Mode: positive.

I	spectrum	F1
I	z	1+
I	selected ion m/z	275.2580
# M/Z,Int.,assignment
57.070,535,C4H9+
59.050,999,C3H7O+
71.086,437,C5H11+
85.102,322,C6H13+ (C10H22O3 lost)
117.091,64,C6H13O2+ (C10H22O lost)
END
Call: Likely formula C16H34O3 ([M+H]+, ion C16H35O3+). Retention 1.1 min. CE 35.
Structure candidates for C16H34O3 [M+H]+, most likely first: 1-(1-decoxypropan-2-yloxy)propan-2-ol, CCCCCCCCCCOCC(C)OCC(C)O 0.11 | CC(C)CCCC(C)CCOCC(C)OCC(C)O (in silico) 0.08 | other 0.81

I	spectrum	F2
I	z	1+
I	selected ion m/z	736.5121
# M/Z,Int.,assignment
67.054,70,C5H7+
69.070,88,C5H9+
81.070,131,C6H9+
83.086,74,C6H11+
89.060,40,
93.070,49,C7H9+
95.086,85,C7H11+
97.102,48,C7H13+
121.102,84,C9H13+
135.117,48,C10H15+
237.222,48,C16H29O+
311.259,49,C19H35O3+
376.261,48,C19H39NO4P+
547.474,999,C35H63O4+ (C3H12NO6P lost)
END
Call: Lipid: PG 32:2 (C38H71O10P, [M+NH4]+). Retention 1.1 min. CE 35.

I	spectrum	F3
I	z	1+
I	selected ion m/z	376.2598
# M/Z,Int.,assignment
57.070,21,C4H9+
125.071,18,C6H9N2O+
126.056,24,C6H8NO2+
208.145,11,C11H18N3O+ (C10H16O2 lost)
209.129,78,C11H17N2O2+ (C10H17NO lost)
210.113,11,C11H16NO3+ (C10H18N2 lost)
218.130,34,C12H16N3O+ (C9H18O2 lost)
219.114,16,C12H15N2O2+ (C9H19NO lost)
275.177,55,C16H23N2O2+ (C5H11NO lost)
292.203,61,C16H26N3O2+ (C5H8O lost)
293.187,71,C16H25N2O3+ (C5H9N lost)
302.188,147,C17H24N3O2+ (C4H10O lost)
358.251,13,C21H32N3O2+ (H2O lost)
376.261,999,precursor
END
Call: The ion is C21H34N3O3+. Class: Benzene and substituted derivatives. Retention 1.2 min. CE 35.

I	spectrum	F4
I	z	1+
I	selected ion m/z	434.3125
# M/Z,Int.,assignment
59.061,999,C2H7N2+
107.086,57,C8H11+
119.086,374,C9H11+
120.089,224,
121.093,54,
135.081,107,C9H11O+
136.084,70,
434.314,62,precursor
END
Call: The ion is C23H40N5O3+. This ion alone may not settle the call. Retention 1.2 min. CE 35.

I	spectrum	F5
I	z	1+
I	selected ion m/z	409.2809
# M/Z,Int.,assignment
57.070,449,C4H9+
102.092,43,C5H12NO+
207.113,140,C11H15N2O2+
209.129,64,C11H17N2O2+
218.130,78,C12H16N3O+ (C9H21NO3 lost)
224.140,94,C11H18N3O2+ (C10H19NO2 lost)
292.203,941,C16H26N3O2+ (C5H11NO2 lost)
308.198,406,C16H26N3O3+ (C5H11NO lost)
374.245,413,C21H32N3O3+ (H2O + NH3 lost)
392.256,999,C21H34N3O4+ (NH3 lost)
END
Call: Tentative composition C21H37N4O4+. Retention 1.2 min. CE 35.

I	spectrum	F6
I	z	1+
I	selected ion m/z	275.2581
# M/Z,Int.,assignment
57.070,492,C4H9+
59.050,999,C3H7O+
71.086,398,C5H11+
85.102,321,C6H13+ (C10H22O3 lost)
END
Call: Likely formula C16H34O3 ([M+H]+, ion C16H35O3+). Retention 1.2 min. CE 35.
Structure candidates for C16H34O3 [M+H]+, most likely first: 1-(1-decoxypropan-2-yloxy)propan-2-ol, CCCCCCCCCCOCC(C)OCC(C)O 0.11 | CC(C)CCCC(C)CCOCC(C)OCC(C)O (in silico) 0.08 | other 0.81

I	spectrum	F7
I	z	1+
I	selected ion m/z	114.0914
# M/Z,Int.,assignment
55.018,25,C3H3O+ (C3H9N lost)
55.055,71,C4H7+ (C2H5NO lost)
67.055,18,C5H7+ (CH5NO lost)
69.070,124,C5H9+ (CH3NO lost)
79.055,148,C6H7+ (H2O + NH3 lost)
90.028,13,
95.049,13,
96.081,93,C6H10N+ (H2O lost)
114.092,999,precursor
END
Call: The ion is C6H12NO+. Retention 1.2 min. CE 35.

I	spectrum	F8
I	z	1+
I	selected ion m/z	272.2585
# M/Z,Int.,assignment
50.919,108,
55.064,117,
57.070,163,C4H9+
62.060,108,C2H8NO+
86.060,235,C4H8NO+ (C12H26O lost)
90.055,177,C3H8NO2+ (C13H26 lost)
100.076,297,C5H10NO+ (C11H24O lost)
112.896,199,
195.139,292,
209.116,109,
254.249,999,C16H32NO+ (H2O lost)
255.160,156,
268.894,105,
272.260,339,precursor
END
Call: The ion is C16H34NO2+. Retention 1.2 min. CE 35.

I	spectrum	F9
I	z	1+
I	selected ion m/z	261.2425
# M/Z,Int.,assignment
57.070,393,C4H9+
59.050,999,C3H7O+
71.086,315,C5H11+ (C10H22O3 lost)
85.101,153,C6H13+ (C9H20O3 lost)
101.022,44,
103.076,307,C5H11O2+ (C10H22O lost)
112.896,60,
147.076,43,
END
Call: Likely formula C15H32O3 ([M+H]+, ion C15H33O3+). Class: Organooxygen compounds. Retention 1.2 min. CE 35.
Structure candidates for C15H32O3 [M+H]+, most likely first: 1-[2-(2-methoxyethoxy)ethoxy]decane, CCCCCCCCCCOCCOCCOC 0.45 | other 0.55

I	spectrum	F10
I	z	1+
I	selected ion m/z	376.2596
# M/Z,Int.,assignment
57.070,77,C4H9+
125.072,17,C6H9N2O+
126.055,26,C6H8NO2+
208.145,13,C11H18N3O+ (C10H16O2 lost)
209.129,79,C11H17N2O2+ (C10H17NO lost)
210.113,9,C11H16NO3+ (C10H18N2 lost)
218.130,31,C12H16N3O+ (C9H18O2 lost)
219.114,13,C12H15N2O2+ (C9H19NO lost)
275.177,60,C16H23N2O2+ (C5H11NO lost)
292.203,59,C16H26N3O2+ (C5H8O lost)
293.187,64,C16H25N2O3+ (C5H9N lost)
302.187,125,C17H24N3O2+ (C4H10O lost)
358.250,13,C21H32N3O2+ (H2O lost)
376.261,999,precursor
END
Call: The ion is C21H34N3O3+. Class: Benzene and substituted derivatives. Retention 1.3 min. CE 35.

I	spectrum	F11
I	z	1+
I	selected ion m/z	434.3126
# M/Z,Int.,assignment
59.061,999,C2H7N2+
434.314,40,precursor
END
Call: The ion is C23H40N5O3+. This ion alone may not settle the call. Retention 1.3 min. CE 35.

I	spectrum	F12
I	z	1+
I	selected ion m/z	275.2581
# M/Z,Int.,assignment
57.070,422,C4H9+
59.050,999,C3H7O+
71.086,386,C5H11+
85.102,328,C6H13+ (C10H22O3 lost)
117.091,40,C6H13O2+ (C10H22O lost)
END
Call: Likely formula C16H34O3 ([M+H]+, ion C16H35O3+). Retention 1.3 min. CE 35.
Structure candidates for C16H34O3 [M+H]+, most likely first: 1-(1-decoxypropan-2-yloxy)propan-2-ol, CCCCCCCCCCOCC(C)OCC(C)O 0.11 | CC(C)CCCC(C)CCOCC(C)OCC(C)O (in silico) 0.08 | other 0.81

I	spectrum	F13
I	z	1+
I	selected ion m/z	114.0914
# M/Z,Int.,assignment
50.078,11,
55.018,14,C3H3O+ (C3H9N lost)
55.055,62,C4H7+ (C2H5NO lost)
67.054,21,C5H7+ (CH5NO lost)
68.050,27,C4H6N+ (C2H6O lost)
69.070,112,C5H9+ (CH3NO lost)
71.086,12,C5H11+ (HNCO lost)
79.055,151,C6H7+ (H2O + NH3 lost)
86.097,16,C5H12N+ (CO lost)
96.081,85,C6H10N+ (H2O lost)
97.065,27,C6H9O+ (NH3 lost)
114.092,999,precursor
END
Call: The ion is C6H12NO+. Retention 1.3 min. CE 35.

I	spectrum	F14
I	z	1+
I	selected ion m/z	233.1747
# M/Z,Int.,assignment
57.034,999,C3H5O+ (C9H20O3 lost)
59.049,316,C3H7O+ (C9H18O3 lost)
78.918,58,
81.070,70,C6H9+ (C6H16O4 lost)
115.075,61,C6H11O2+ (C6H14O2 lost)
144.098,62,
158.992,63,
END
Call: The ion is C12H25O4+. Retention 1.3 min. CE 35.
Structure candidates, most likely first: C=CCOCC(C)OCC(C)OCC(C)O as [M+H]+ 0.05 | Tetrapropylene glycol, CC(O)COC(C)COC(C)COC(C)CO as [M+H-H2O]+ 0.05 | other 0.90

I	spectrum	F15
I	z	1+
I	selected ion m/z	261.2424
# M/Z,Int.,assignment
57.070,317,C4H9+
57.977,42,
59.050,999,C3H7O+
66.051,41,
70.912,49,
71.086,268,C5H11+ (C10H22O3 lost)
76.067,43,
85.101,164,C6H13+ (C9H20O3 lost)
99.024,51,
103.076,319,C5H11O2+ (C10H22O lost)
113.061,42,
END
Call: Likely formula C15H32O3 ([M+H]+, ion C15H33O3+). Class: Organooxygen compounds. Retention 1.3 min. CE 35.
Structure candidates for C15H32O3 [M+H]+, most likely first: 1-[2-(2-methoxyethoxy)ethoxy]decane, CCCCCCCCCCOCCOCCOC 0.45 | other 0.55

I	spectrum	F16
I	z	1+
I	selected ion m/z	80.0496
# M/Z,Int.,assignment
53.039,78,C4H5+ (HCN lost)
64.927,16,
73.079,16,
80.050,999,precursor
END
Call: The ion is C5H6N+. Retention 1.3 min. CE 35.

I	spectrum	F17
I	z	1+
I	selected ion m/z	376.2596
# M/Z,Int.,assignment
57.070,168,C4H9+
125.071,19,C6H9N2O+
126.055,29,C6H8NO2+
208.145,14,C11H18N3O+ (C10H16O2 lost)
209.129,79,C11H17N2O2+ (C10H17NO lost)
210.113,8,C11H16NO3+ (C10H18N2 lost)
218.130,30,C12H16N3O+ (C9H18O2 lost)
219.113,10,C12H15N2O2+ (C9H19NO lost)
275.177,64,C16H23N2O2+ (C5H11NO lost)
292.203,60,C16H26N3O2+ (C5H8O lost)
293.187,67,C16H25N2O3+ (C5H9N lost)
302.187,141,C17H24N3O2+ (C4H10O lost)
358.251,10,C21H32N3O2+ (H2O lost)
376.261,999,precursor
END
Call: The ion is C21H34N3O3+. Class: Benzene and substituted derivatives. Retention 1.4 min. CE 35.

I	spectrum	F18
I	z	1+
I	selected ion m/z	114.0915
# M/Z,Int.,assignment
55.018,27,C3H3O+ (C3H9N lost)
55.055,50,C4H7+ (C2H5NO lost)
67.018,10,
67.055,15,C5H7+ (CH5NO lost)
68.050,18,C4H6N+ (C2H6O lost)
69.070,121,C5H9+ (CH3NO lost)
70.066,13,C4H8N+ (C2H4O lost)
71.086,11,C5H11+ (HNCO lost)
79.055,135,C6H7+ (H2O + NH3 lost)
95.050,14,
96.081,95,C6H10N+ (H2O lost)
96.957,11,
97.065,25,C6H9O+ (NH3 lost)
114.092,999,precursor
END
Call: The ion is C6H12NO+. Retention 1.4 min. CE 35.

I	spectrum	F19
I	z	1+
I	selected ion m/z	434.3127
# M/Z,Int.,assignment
59.061,999,C2H7N2+
434.313,57,precursor
END
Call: The ion is C23H40N5O3+. This ion alone may not settle the call. Retention 1.4 min. CE 35.

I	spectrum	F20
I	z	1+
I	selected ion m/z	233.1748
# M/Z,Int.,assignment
57.034,999,C3H5O+ (C9H20O3 lost)
59.049,319,C3H7O+ (C9H18O3 lost)
104.005,70,
113.845,67,
END
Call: The ion is C12H25O4+. Retention 1.4 min. CE 35.

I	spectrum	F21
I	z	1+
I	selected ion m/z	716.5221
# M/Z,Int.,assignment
55.055,42,C4H7+
67.055,75,C5H7+
69.070,79,C5H9+
81.070,101,C6H9+
83.086,76,C6H11+
89.060,61,
95.086,95,C7H11+
97.102,42,C7H13+
109.102,57,C8H13+
121.102,54,C9H13+
135.117,48,C10H15+
280.265,41,C18H34NO+
575.506,999,C37H67O4+ (C2H8NO4P lost)
END
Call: Fragments are those of a phosphatidylethanolamine. Mass fits PE 34:2, C39H74NO8P, as [M+H]+. Retention 1.4 min. CE 35.

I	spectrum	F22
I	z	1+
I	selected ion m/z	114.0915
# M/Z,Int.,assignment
50.983,11,
55.018,15,C3H3O+ (C3H9N lost)
55.054,49,C4H7+ (C2H5NO lost)
68.050,11,C4H6N+ (C2H6O lost)
69.070,98,C5H9+ (CH3NO lost)
77.039,13,
79.055,112,C6H7+ (H2O + NH3 lost)
95.049,16,
96.081,55,C6H10N+ (H2O lost)
97.065,17,C6H9O+ (NH3 lost)
102.968,11,
114.092,999,precursor
END
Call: The ion is C6H12NO+. Retention 1.4 min. CE 35.

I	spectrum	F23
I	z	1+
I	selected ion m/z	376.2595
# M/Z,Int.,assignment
57.070,125,C4H9+
59.909,13,
112.896,47,
126.055,24,C6H8NO2+
209.129,68,C11H17N2O2+ (C10H17NO lost)
210.113,13,C11H16NO3+ (C10H18N2 lost)
218.130,28,C12H16N3O+ (C9H18O2 lost)
244.298,20,
275.177,56,C16H23N2O2+ (C5H11NO lost)
292.203,44,C16H26N3O2+ (C5H8O lost)
293.187,59,C16H25N2O3+ (C5H9N lost)
302.188,144,C17H24N3O2+ (C4H10O lost)
357.966,14,
376.261,999,precursor
END
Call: The ion is C21H34N3O3+. Class: Benzene and substituted derivatives. Retention 1.4 min. CE 35.

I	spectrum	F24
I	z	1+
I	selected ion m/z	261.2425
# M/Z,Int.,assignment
57.070,330,C4H9+
59.050,999,C3H7O+
71.086,211,C5H11+ (C10H22O3 lost)
85.102,179,C6H13+ (C9H20O3 lost)
103.076,278,C5H11O2+ (C10H22O lost)
112.896,959,
176.813,55,
END
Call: Likely formula C15H32O3 ([M+H]+, ion C15H33O3+). Class: Organooxygen compounds. Retention 1.4 min. CE 35.
Structure candidates for C15H32O3 [M+H]+, most likely first: 1-[2-(2-methoxyethoxy)ethoxy]decane, CCCCCCCCCCOCCOCCOC 0.45 | other 0.55

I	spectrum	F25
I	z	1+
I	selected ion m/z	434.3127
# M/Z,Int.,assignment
59.061,999,C2H7N2+
112.896,42,
434.314,53,precursor
END
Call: The ion is C23H40N5O3+. This ion alone may not settle the call. Retention 1.4 min. CE 35.

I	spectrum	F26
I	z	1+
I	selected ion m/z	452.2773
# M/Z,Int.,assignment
62.060,78,C2H8NO+
63.979,45,
69.070,97,C5H9+
81.891,42,
83.086,77,C6H11+
96.081,48,C6H10N+
112.896,324,
114.893,122,
165.820,41,
280.266,50,C18H34NO+ (C3H9O6P lost)
311.259,999,C19H35O3+ (C2H8NO4P lost)
334.059,48,
383.825,44,
434.268,82,C21H41NO6P+ (H2O lost)
END
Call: Fragments are those of a lysophosphatidylethanolamine. Mass fits LPE 16:1, C21H42NO7P, as [M+H]+. Retention 1.5 min. CE 35.

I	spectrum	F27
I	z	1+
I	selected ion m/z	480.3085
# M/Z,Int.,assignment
58.057,114,
62.060,115,C2H8NO+
67.032,99,
69.070,122,C5H9+
99.045,177,C5H7O2+
112.896,209,
114.893,113,
307.757,116,
308.295,114,C20H38NO+ (C3H9O6P lost)
339.291,999,C21H39O3+ (C2H8NO4P lost)
438.194,106,
END
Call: LPE 18:1, C23H46NO7P, [M+H]+; lysophosphatidylethanolamine by its class-specific fragments. Retention 1.5 min. CE 35.

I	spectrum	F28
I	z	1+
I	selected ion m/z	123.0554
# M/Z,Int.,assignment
53.039,37,C4H5+ (C2H2N2O lost)
78.034,65,C5H4N+ (CH3NO lost)
80.050,739,C5H6N+ (HNCO lost)
96.045,203,C5H6NO+ (HCN lost)
123.056,999,precursor
END
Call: Putatively Nicotinamide (C6H6N2O, [M+H]+): NC(=O)c1cccnc1. Belongs to Organoheterocyclic compounds / Pyridines and derivatives. Retention 1.5 min. CE 35.

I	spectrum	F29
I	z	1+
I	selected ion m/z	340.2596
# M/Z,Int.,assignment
69.070,135,C5H9+
79.055,64,C6H7+
96.081,507,C6H10N+
112.896,95,
113.108,235,C6H13N2+
114.092,495,C6H12NO+
114.894,85,
209.166,567,C12H21N2O+ (C6H13NO2 lost)
226.192,68,C12H24N3O+ (C6H10O2 lost)
227.176,246,C12H23N2O2+ (C6H11NO lost)
322.250,999,C18H32N3O2+ (H2O lost)
340.261,905,precursor
END
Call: The ion is C18H34N3O3+. Class: Lactams. Retention 1.5 min. CE 35.

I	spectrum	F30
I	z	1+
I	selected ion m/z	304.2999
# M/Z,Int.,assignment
58.066,321,C3H8N+
69.070,110,C5H9+
81.982,44,
91.055,999,C7H7+
111.117,70,C8H15+ (C13H23N lost)
112.896,193,
114.893,75,
148.926,45,
212.239,217,C14H30N+ (C7H8 lost)
239.959,45,
240.189,47,
270.756,49,
300.144,48,
304.301,913,precursor
END
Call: Benzododecinium, CCCCCCCCCCCC[N+](C)(C)Cc1ccccc1 or a close isomer (C21H38N, [M]+). Class: Benzene and substituted derivatives. Retention 1.5 min. CE 35.
Structure candidates for C21H38N [M]+, most likely first: Benzododecinium, CCCCCCCCCCCC[N+](C)(C)Cc1ccccc1 0.93 | other 0.07

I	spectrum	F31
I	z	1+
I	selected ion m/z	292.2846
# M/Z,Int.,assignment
57.034,46,C3H5O+
57.070,493,C4H9+
59.050,999,C3H7O+
71.086,508,C5H11+
85.102,403,C6H13+
117.092,131,C6H13O2+ (C10H25NO lost)
135.102,102,C6H15O3+ (C10H23N lost)
END
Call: Likely formula C16H34O3 ([M+NH4]+, ion C16H38NO3+). Retention 1.5 min. CE 35.

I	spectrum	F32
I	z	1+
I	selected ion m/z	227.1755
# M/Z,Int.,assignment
69.070,206,C5H9+ (C7H14N2O2 lost)
73.065,20,C4H9O+ (C8H14N2O lost)
79.055,160,C6H7+ (C6H16N2O2 lost)
96.081,485,C6H10N+ (C6H13NO2 lost)
97.065,31,C6H9O+ (C6H14N2O lost)
113.108,70,C6H13N2+ (C6H10O2 lost)
114.092,408,C6H12NO+ (C6H11NO lost)
209.166,274,C12H21N2O+ (H2O lost)
227.176,999,precursor
END
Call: The ion is C12H23N2O2+. Retention 1.5 min. CE 35.

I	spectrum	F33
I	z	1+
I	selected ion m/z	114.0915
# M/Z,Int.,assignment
50.004,9,
55.018,23,C3H3O+ (C3H9N lost)
55.055,60,C4H7+ (C2H5NO lost)
60.971,9,
63.088,8,
67.054,14,C5H7+ (CH5NO lost)
68.050,10,C4H6N+ (C2H6O lost)
69.070,94,C5H9+ (CH3NO lost)
77.039,12,
79.055,127,C6H7+ (H2O + NH3 lost)
96.081,74,C6H10N+ (H2O lost)
97.065,24,C6H9O+ (NH3 lost)
114.092,999,precursor
END
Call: The ion is C6H12NO+. Retention 1.5 min. CE 35.

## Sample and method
Organism: Vibrio cholerae
Acquired on: Thermo Fusion Orbitrap
Study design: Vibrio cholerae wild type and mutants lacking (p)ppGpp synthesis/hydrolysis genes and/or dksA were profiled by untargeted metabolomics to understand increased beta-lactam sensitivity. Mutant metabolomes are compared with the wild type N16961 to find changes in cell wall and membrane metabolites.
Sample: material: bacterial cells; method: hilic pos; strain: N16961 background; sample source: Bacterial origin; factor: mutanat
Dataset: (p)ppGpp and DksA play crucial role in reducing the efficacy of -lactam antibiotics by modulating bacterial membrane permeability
